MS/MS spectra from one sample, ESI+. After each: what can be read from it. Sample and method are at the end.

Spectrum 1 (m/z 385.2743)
91.0543 51 "C7H7+";
93.0700 64 "C7H9+";
95.0856 40 "C7H11+";
105.0699 39 "C8H9+";
107.0857 35 "C8H11+";
119.0856 43 "C9H11+";
131.0856 35 "C10H11+";
133.1017 30 "C10H13+";
145.1016 32 "C11H13+";
385.2755 100 "C25H37O3+ (precursor)"
Assignment: Ion formula C25H37O3+; adduct and structure open. Confidence 1.00. RT = 841 s

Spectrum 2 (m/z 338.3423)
95.0856 9 "C7H11+";
97.1012 15 "C7H13+";
109.1011 8 "C8H13+";
111.1171 11 "C8H15+";
114.0916 10 "C6H12NO+";
135.1168 8 "C10H15+";
149.1328 8 "C11H17+";
303.3051 24 "C22H39+ (H2O + NH3 lost)";
321.3157 26 "C22H41O+ (NH3 lost)";
338.3415 100 "C22H44NO+ (precursor)"
Assignment: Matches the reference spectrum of FA 22:1 amide: C22H43NO, ion [M+H]+. Compound class: fatty acid amide. RT = 849 s

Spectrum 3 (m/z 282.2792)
95.0856 6 "C7H11+";
97.1012 11 "C7H13+";
111.1169 8 "C8H15+";
114.0914 8 "C6H12NO+";
128.1071 7 "C7H14NO+";
135.1169 8 "C10H15+";
149.1328 7 "C11H17+";
247.2424 25 "C18H31+ (H2O + NH3 lost)";
265.2530 22 "C18H33O+ (NH3 lost)";
282.2796 100 "C18H36NO+ (precursor)"
Assignment: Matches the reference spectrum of FA 18:1 amide: C18H35NO, ion [M+H]+. The chain is known only by its carbons and double bonds. RT = 850 s

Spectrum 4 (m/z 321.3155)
95.0856 7 "C7H11+";
97.1013 11 "C7H13+";
109.1013 7 "C8H13+";
111.1169 9 "C8H15+";
123.1171 5 "C9H15+";
125.1327 3 "C9H17+";
135.1170 4 "C10H15+";
149.1328 3 "C11H17+";
303.3052 15 "C22H39+ (H2O lost)";
321.3156 100 "C22H41O+ (precursor)"
Assignment: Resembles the [M+H-H2O]+ spectrum of Lactobacillic acid (CCCCCCC1CC1CCCCCCCCCC(=O)O, m/z 279.2682); the precursor differs by +C3H6. Ion formula C22H41O+. RT = 854 s

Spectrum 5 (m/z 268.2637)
97.1013 6 "C7H13+";
100.0758 5 "C5H10NO+";
111.1169 6 "C8H15+";
114.0916 7 "C6H12NO+";
128.1066 5 "C7H14NO+";
135.1174 6 "C10H15+";
163.1486 6;
233.2264 20 "C17H29+ (H2O + NH3 lost)";
251.2379 22 "C17H31O+ (NH3 lost)";
268.2639 100 "C17H34NO+ (precursor)"
Assignment: Ion formula C17H34NO+; adduct and structure open. Confidence 0.97. RT = 859 s

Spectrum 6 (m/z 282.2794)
95.0856 5 "C7H11+";
97.1012 10 "C7H13+";
111.1170 7 "C8H15+";
114.0915 9 "C6H12NO+";
128.1072 8 "C7H14NO+";
135.1171 7 "C10H15+";
149.1329 6 "C11H17+";
247.2427 26 "C18H31+ (H2O + NH3 lost)";
265.2533 24 "C18H33O+ (NH3 lost)";
282.2798 100 "C18H36NO+ (precursor)"
Assignment: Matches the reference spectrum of FA 18:1 amide: C18H35NO, ion [M+H]+. RT = 860 s

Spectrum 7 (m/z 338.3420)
97.1013 16 "C7H13+";
109.1013 9 "C8H13+";
111.1170 12 "C8H15+";
114.0915 11 "C6H12NO+";
128.1072 10 "C7H14NO+";
135.1171 10 "C10H15+";
149.1328 9 "C11H17+";
303.3052 31 "C22H39+ (H2O + NH3 lost)";
321.3159 33 "C22H41O+ (NH3 lost)";
338.3424 100 "C22H44NO+ (precursor)"
Assignment: FA 22:1 amide, C22H43NO, [M+H]+ (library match). The chain is known only by its carbons and double bonds. Belongs to fatty acid amide. RT = 868 s

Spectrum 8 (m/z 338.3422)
95.0856 9 "C7H11+";
97.1013 15 "C7H13+";
109.1014 8 "C8H13+";
111.1171 11 "C8H15+";
114.0916 9 "C6H12NO+";
128.1073 9 "C7H14NO+";
135.1172 9 "C10H15+";
303.3056 28 "C22H39+ (H2O + NH3 lost)";
321.3164 30 "C22H41O+ (NH3 lost)";
338.3423 100 "C22H44NO+ (precursor)"
Assignment: Lipid FA 22:1 amide (C22H43NO, [M+H]+), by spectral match. The chain is known only by its carbons and double bonds. (fatty acid amide). RT = 879 s

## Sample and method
Source: Homo sapiens
Instrument: LTQ Orbitrap Velos
Run details: material: cells; treatment: mock infection; strain: HEK293T-ACE2
Title: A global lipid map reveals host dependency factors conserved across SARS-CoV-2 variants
